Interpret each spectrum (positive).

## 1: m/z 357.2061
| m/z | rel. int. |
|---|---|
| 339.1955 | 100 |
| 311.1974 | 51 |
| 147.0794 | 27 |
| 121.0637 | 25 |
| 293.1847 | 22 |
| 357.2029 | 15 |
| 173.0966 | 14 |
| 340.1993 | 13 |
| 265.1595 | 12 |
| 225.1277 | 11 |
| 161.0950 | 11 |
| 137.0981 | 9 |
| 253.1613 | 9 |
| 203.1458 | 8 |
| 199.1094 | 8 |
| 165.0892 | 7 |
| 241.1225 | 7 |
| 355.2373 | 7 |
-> Ion C22H29O4+, likely [M+H]+ of C22H28O4; structure open. Likely class: Steroids and steroid derivatives. Estimated probability 0.95. Observed at 4.1 min.
Peaks:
121.0637 C8H9O+
147.0794 C10H11O+
161.0950 C11H13O+
173.0966 C12H13O+
225.1277 C16H17O+
241.1225 C16H17O2+
265.1595 C19H21O+ (C3H8O3 lost)
339.1955 C22H27O3+ (H2O lost)
357.2029 C22H29O4+ precursor
Possible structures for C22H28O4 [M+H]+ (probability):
CC(C(=O)O)C1CCC2C3CCC4=CC(=O)C=CC4(C)C3C(=O)CC12C: 0.08
CC1CC2C3CCC4=CC(=O)C=CC4(C)C3CCC2(C)C1C(=O)C(=O)O: 0.05
CC(C(=O)O)C1CCC2C3CCC4=CC(=O)C=CC4(C)C3CC(=O)C12C (in silico): 0.05
CC1CC2C3CCC4=CC(=O)C=CC4(C)C34OC4CC2(C)C1C(=O)CO: 0.04
something else: 0.78

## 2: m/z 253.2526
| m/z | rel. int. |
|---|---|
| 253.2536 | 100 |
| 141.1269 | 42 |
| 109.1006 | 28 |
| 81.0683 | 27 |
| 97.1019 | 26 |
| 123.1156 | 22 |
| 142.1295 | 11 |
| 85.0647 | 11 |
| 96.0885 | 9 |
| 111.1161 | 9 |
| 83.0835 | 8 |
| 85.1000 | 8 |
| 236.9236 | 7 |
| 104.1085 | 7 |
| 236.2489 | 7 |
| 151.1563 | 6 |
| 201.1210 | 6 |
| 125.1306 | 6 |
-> Ion formula C17H33O+; adduct and structure open. Estimated probability 0.92. Observed at 6.6 min.
Peaks:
85.0647 C5H9O+
97.1019 C7H13+
109.1006 C8H13+
111.1161 C8H15+
123.1156 C9H15+
141.1269 C9H17O+
253.2536 C17H33O+ precursor
Possible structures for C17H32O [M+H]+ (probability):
heptadec-10-en-2-one, CCCCCCC=CCCCCCCCC(C)=O: 0.08
2-[(Z)-dec-2-enyl]-3-pentyloxirane, CCCCCCCC=CCC1OC1CCCCC: 0.08
COCCC1C(C)CCC2C(C)(C)CCCC12C: 0.08
heptadec-6-en-2-one, CCCCCCCCCCC=CCCCC(C)=O: 0.08
something else: 0.68

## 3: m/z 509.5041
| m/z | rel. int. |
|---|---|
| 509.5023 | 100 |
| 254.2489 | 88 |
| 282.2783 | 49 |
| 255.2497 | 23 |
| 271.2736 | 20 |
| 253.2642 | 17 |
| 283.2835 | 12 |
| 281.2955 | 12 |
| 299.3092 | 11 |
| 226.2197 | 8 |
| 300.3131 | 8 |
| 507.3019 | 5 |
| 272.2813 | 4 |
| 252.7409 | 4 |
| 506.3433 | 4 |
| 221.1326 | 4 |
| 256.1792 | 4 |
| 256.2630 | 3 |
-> Ion C32H65N2O2+, likely [M+H]+ of C32H64N2O2; structure open. Likely class: Fatty Acyls. Estimated probability 0.93. Observed at 9.7 min.
Peaks:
253.2642 C16H33N2+
254.2489 C16H32NO+
271.2736 C16H35N2O+
281.2955 C18H37N2+
282.2783 C18H36NO+
509.5023 C32H65N2O2+ precursor
Possible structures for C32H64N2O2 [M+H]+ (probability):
N-[2-(tetradecanoylamino)ethyl]hexadecanamide, CCCCCCCCCCCCCCCC(=O)NCCNC(=O)CCCCCCCCCCCCC: 0.50
something else: 0.50

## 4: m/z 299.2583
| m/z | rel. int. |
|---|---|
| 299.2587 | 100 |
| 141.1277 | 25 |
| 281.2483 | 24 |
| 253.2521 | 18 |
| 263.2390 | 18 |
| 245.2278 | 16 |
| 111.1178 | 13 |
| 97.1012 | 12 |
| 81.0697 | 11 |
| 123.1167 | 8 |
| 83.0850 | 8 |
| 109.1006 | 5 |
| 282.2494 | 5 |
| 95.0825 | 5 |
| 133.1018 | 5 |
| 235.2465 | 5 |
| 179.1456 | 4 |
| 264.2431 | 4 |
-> Ion formula C18H35O3+; adduct and structure open. Estimated probability 1.00. Observed at 6.6 min.
Peaks:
81.0697 C6H9+
83.0850 C6H11+
97.1012 C7H13+
109.1006 C8H13+
123.1167 C9H15+
133.1018 C10H13+
141.1277 C9H17O+
253.2521 C17H33O+ (CH2O2 lost)
281.2483 C18H33O2+ (H2O lost)
299.2587 C18H35O3+ precursor

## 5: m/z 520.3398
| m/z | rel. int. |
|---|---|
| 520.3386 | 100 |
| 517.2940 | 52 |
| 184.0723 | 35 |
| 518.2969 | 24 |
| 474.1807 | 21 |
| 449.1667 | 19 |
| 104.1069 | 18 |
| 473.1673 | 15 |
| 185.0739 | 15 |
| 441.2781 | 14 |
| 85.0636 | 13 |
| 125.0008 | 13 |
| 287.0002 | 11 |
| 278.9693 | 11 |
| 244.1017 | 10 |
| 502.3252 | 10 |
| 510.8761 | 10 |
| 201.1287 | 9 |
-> [M+H]+ of LPC 18:2, C26H50NO7P (rule-based lipid annotation). Observed at 5.7 min.
Peaks:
104.1069 C5H14NO+
184.0723 C5H15NO4P+
441.2781 C24H42O5P+ (C2H9NO2 lost)
502.3252 C26H49NO6P+ (H2O lost)
520.3386 C26H51NO7P+ precursor

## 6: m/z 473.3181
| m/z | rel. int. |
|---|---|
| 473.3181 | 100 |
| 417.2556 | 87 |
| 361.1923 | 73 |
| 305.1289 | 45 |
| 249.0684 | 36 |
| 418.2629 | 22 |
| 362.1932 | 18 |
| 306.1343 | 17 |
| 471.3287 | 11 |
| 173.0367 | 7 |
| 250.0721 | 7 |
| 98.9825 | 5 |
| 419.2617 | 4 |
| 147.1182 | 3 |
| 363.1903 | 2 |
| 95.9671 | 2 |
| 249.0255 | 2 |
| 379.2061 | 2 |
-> Ion C29H46O3P+, likely [M+H]+ of C29H45O3P; structure open. Likely class: Benzene and substituted derivatives. Estimated probability 0.92. Observed at 8.4 min.
Peaks:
173.0367 C7H10O3P+
305.1289 C17H22O3P+
361.1923 C21H30O3P+
417.2556 C25H38O3P+ (C4H8 lost)
418.2629 C25H39O3P+•
473.3181 C29H46O3P+ precursor
Possible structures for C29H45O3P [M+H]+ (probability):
CC(C)(C)c1ccc(OP(C)(=O)Oc2ccc(C(C)(C)C)cc2C(C)(C)C)c(C(C)(C)C)c1: 0.25
bis(2,4-ditert-butylphenyl) methyl phosphite, COP(Oc1ccc(C(C)(C)C)cc1C(C)(C)C)Oc1ccc(C(C)(C)C)cc1C(C)(C)C: 0.14
Cc1cc(C(C)(C)C)c(OP(O)Oc2ccc(C(C)(C)C)cc2C(C)(C)C)c(C(C)(C)C)c1: 0.11
something else: 0.50

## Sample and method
Species: Homo sapiens
Acquired on: maXis impact HD
This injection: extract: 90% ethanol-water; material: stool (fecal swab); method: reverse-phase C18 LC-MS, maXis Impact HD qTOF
Project: American Gut Phase 1 - Metabolomics
